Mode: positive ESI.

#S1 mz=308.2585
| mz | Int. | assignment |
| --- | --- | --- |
| 308.2586 | 100 | precursor |
| 240.1959 | 79 | C14H26NO2+ loss of C5H8 |
| 104.0706 | 56 | C4H10NO2+ |
| 116.0707 | 40 | C5H10NO2+ |
| 172.1333 | 39 | C9H18NO2+ |
| 170.1177 | 38 | C9H16NO2+ |
| 238.1803 | 33 | C14H24NO2+ loss of C5H10 |
| 184.1335 | 20 | C10H18NO2+ |
| 98.0601 | 16 | C5H8NO+ |
| 87.0442 | 15 | C4H7O2+ |
| 291.1594 | 9 |  |
| 102.0551 | 8 | C4H8NO2+ |
| 273.1485 | 8 |  |
| 290.1800 | 7 |  |
| 86.0601 | 6 | C4H8NO+ |
| 152.1069 | 6 | C9H14NO+ |
| 291.1235 | 5 |  |
| 166.1591 | 5 | C11H20N+ |
| 276.1232 | 5 |  |
| 135.0803 | 5 | C9H11O+ |
| 290.1432 | 4 |  |
| 255.1387 | 4 |  |
| 84.0809 | 4 | C5H10N+ |
| 215.1067 | 4 |  |
| 245.1536 | 4 |  |
| 248.1283 | 4 |  |
| 290.2453 | 3 |  |
| 272.1704 | 3 |  |
Which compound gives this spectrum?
Ion formula C19H34NO2+; adduct and structure open. Estimated probability 1.00. It comes off at 6.8 min.

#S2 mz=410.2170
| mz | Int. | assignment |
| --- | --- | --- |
| 375.1811 | 100 | C21H27O6+ loss of H2O + NH3 |
| 357.1702 | 65 | C21H25O5+ loss of 2 H2O + NH3 |
| 393.1923 | 63 | C21H29O7+ loss of NH3 |
| 329.1749 | 57 | C20H25O4+ loss of CH7NO3 |
| 375.1424 | 56 |  |
| 393.1528 | 50 |  |
| 347.1862 | 40 | C20H27O5+ loss of CH5NO2 |
| 347.1485 | 34 | C19H23O6+ loss of C2H9NO |
| 311.1646 | 34 | C20H23O3+ loss of CH9NO4 |
| 410.2190 | 28 | precursor |
| 329.1379 | 28 | C19H21O5+ loss of C2H11NO2 |
| 315.1593 | 25 | C19H23O4+ loss of C2H9NO3 |
| 269.1538 | 24 | C18H21O2+ |
| 283.1691 | 21 | C19H23O2+ |
| 333.1701 | 20 | C19H25O5+ loss of C2H7NO2 |
| 339.1594 | 20 | C21H23O4+ loss of H9NO3 |
| 171.1171 | 19 | C13H15+ |
| 297.1491 | 19 | C19H21O3+ |
| 357.1326 | 18 |  |
| 119.0855 | 18 | C9H11+ |
| 121.1013 | 17 | C9H13+ |
| 301.1801 | 17 | C19H25O3+ |
| 301.1435 | 17 | C18H21O4+ |
| 107.0858 | 17 | C8H11+ |
| 255.1384 | 17 |  |
| 283.1331 | 16 | C18H19O3+ |
| 243.1385 | 16 | C16H19O2+ |
| 215.1070 | 15 | C14H15O2+ |
Identity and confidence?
Likely formula C21H28O7 ([M+NH4]+, ion C21H32NO7+). Estimated probability 0.96. It comes off at 6.8 min.

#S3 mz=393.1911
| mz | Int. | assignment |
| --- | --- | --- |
| 393.1922 | 100 | precursor |
| 375.1811 | 79 | C21H27O6+ loss of H2O |
| 357.1708 | 66 | C21H25O5+ loss of 2 H2O |
| 329.1762 | 59 |  |
| 145.1013 | 45 | C11H13+ |
| 107.0856 | 44 | C8H11+ |
| 160.0759 | 42 |  |
| 311.1653 | 42 | C20H23O3+ loss of CH6O4 |
| 119.0856 | 42 | C9H11+ |
| 93.0699 | 40 | C7H9+ |
| 171.1170 | 38 | C13H15+ |
| 95.0856 | 38 | C7H11+ |
| 121.1011 | 36 | C9H13+ |
| 269.1550 | 36 |  |
| 315.1600 | 36 | C19H23O4+ loss of C2H6O3 |
| 157.1011 | 35 | C12H13+ |
| 95.0492 | 35 | C6H7O+ |
| 159.0800 | 35 | C11H11O+ |
| 376.1836 | 34 |  |
| 199.1116 | 33 | C14H15O+ |
| 161.0960 | 33 | C11H13O+ |
| 283.1708 | 32 |  |
| 109.0649 | 32 | C7H9O+ |
| 81.0700 | 32 | C6H9+ |
| 333.1715 | 32 |  |
| 149.0962 | 32 | C10H13O+ |
| 255.1377 | 32 | C17H19O2+ |
| 358.1721 | 32 |  |
Which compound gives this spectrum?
Likely formula C21H28O7 ([M+H]+, ion C21H29O7+). Estimated probability 0.90. It comes off at 6.8 min.

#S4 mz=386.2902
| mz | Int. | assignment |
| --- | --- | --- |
| 386.2915 | 100 | precursor |
| 85.0286 | 60 | C4H5O2+ |
| 95.0856 | 26 | C7H11+ |
| 207.1745 | 23 | C14H23O+ |
| 109.1013 | 22 | C8H13+ |
| 351.1818 | 19 |  |
| 165.1639 | 18 | C12H21+ |
| 333.1705 | 17 |  |
| 351.1441 | 16 |  |
| 81.0701 | 12 | C6H9+ |
| 189.1639 | 12 | C14H21+ |
| 305.1756 | 11 |  |
| 263.1287 | 10 |  |
| 323.1497 | 10 |  |
| 305.1393 | 8 |  |
| 287.1648 | 8 |  |
| 369.1548 | 8 |  |
| 133.1012 | 8 | C10H13+ |
| 123.1169 | 8 | C9H15+ |
| 119.0856 | 7 | C9H11+ |
| 107.0855 | 7 | C8H11+ |
| 109.0649 | 7 | C7H9O+ |
| 333.1334 | 7 |  |
| 123.0805 | 7 | C8H11O+ |
| 315.1596 | 7 |  |
| 369.1924 | 6 |  |
| 221.1172 | 6 |  |
| 273.1493 | 6 |  |
Annotation?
Level 3: CAR 14:1;O | C21H39NO5 | [M+H]+. Only the carbons, unsaturation and extra oxygens of the chain are known. It comes off at 6.8 min.

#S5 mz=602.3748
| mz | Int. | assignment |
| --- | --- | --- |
| 89.0598 | 100 | C4H9O2+ |
| 99.0442 | 98 | C5H7O2+ |
| 133.0860 | 69 | C6H13O3+ |
| 99.0805 | 23 | C6H11O+ |
| 87.0442 | 16 | C4H7O2+ |
| 177.1122 | 14 | C8H17O4+ |
| 81.0701 | 14 | C6H9+ |
| 347.2063 | 7 |  |
| 585.3483 | 7 | C27H53O13+ loss of NH3 |
| 143.1069 | 6 | C8H15O2+ |
| 391.2341 | 6 |  |
| 303.1805 | 5 | C15H27O6+ |
| 239.1494 | 5 | C10H23O6+ |
| 131.0704 | 4 |  |
| 117.0549 | 3 |  |
| 259.1544 | 3 |  |
| 143.0704 | 3 |  |
| 187.1328 | 3 |  |
| 215.1271 | 3 |  |
| 231.1582 | 3 |  |
| 107.0855 | 3 |  |
| 83.0857 | 2 |  |
| 113.0963 | 2 |  |
| 195.1229 | 2 |  |
| 79.0544 | 2 |  |
| 435.2611 | 2 |  |
| 221.1390 | 2 |  |
Best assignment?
Likely formula C27H52O13 ([M+NH4]+, ion C27H56NO13+). Estimated probability 1.00. It comes off at 6.8 min.

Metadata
Source given for the study: environmental samples
Acquired on: Q Exactive
Preparation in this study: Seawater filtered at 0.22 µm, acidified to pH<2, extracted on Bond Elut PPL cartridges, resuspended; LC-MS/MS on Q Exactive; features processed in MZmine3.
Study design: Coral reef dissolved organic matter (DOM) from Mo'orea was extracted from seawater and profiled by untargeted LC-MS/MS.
Method: Q Exactive LC-MS/MS, PPL extract
Setting: coral reef, Mo'orea
Material: seawater DOM (PPL extract)
Data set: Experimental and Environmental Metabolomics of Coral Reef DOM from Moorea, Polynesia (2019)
